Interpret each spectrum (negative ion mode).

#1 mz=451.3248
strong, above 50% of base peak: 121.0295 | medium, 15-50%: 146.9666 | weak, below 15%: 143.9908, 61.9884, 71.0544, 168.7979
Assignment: Unassigned. Retention 1448 s. Energy setting: 30.

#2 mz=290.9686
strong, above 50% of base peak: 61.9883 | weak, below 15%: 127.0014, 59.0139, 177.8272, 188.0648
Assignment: No confident match or formula. Retention 1448 s. Energy setting: 30.

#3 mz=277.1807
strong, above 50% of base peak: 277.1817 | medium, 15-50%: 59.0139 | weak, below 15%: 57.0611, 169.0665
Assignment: The ion is C17H25O3-. Confidence 0.93. Retention 1449 s. Energy setting: 30.
Annotated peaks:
m/z 59.0139 C2H3O2-
m/z 277.1817 precursor

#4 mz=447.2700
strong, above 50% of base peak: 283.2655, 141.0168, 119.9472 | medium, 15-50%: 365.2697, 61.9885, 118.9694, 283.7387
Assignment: Unassigned. Retention 1449 s. Energy setting: 30.

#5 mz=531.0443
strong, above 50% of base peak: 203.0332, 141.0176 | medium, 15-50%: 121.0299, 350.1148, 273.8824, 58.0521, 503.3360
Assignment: Unknown. Retention 1450 s. Energy setting: 30.

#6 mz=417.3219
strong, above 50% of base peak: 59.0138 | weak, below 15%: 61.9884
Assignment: The ion is C23H45O6-. Confidence 0.96. Retention 1451 s. Energy setting: 30.
Annotated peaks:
m/z 59.0138 C2H3O2-

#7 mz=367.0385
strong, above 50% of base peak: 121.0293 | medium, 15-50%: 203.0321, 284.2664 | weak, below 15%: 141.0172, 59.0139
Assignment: No confident match or formula. Retention 1451 s. Energy setting: 30.

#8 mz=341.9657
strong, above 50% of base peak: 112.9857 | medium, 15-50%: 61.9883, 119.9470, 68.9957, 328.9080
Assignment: No annotation. Retention 1451 s. Energy setting: 30.

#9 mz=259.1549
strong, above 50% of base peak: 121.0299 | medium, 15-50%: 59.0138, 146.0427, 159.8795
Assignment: The ion is C13H23O5-. Confidence 0.97. Retention 1454 s. Energy setting: 30.
Annotated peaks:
m/z 59.0138 C2H3O2-
m/z 121.0299 C7H5O2-

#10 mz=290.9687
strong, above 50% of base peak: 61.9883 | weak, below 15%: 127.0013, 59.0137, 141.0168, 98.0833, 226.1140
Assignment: Not annotated. Retention 1454 s. Energy setting: 30.

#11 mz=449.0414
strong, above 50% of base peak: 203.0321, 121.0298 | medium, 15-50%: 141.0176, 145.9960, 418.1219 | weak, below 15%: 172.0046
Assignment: Not annotated. Retention 1454 s. Energy setting: 30.

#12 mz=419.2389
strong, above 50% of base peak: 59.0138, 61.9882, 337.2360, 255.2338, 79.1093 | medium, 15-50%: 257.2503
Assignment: Not annotated. Retention 1455 s. Energy setting: 30.

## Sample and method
Organism or sample type: Caenorhabditis elegans
MS platform: Thermo Orbitrap ID-X Tribrid
Material: whole worms (day 1 adults)
Genotype: osm-8(dr170) mutant
Time: day 1 adult
Medium: NGM plates with OP50, 51 mM NaCl
Method: negative mode lipidomics, C18
Sample: sample source: C.Elegans tissue
Dataset: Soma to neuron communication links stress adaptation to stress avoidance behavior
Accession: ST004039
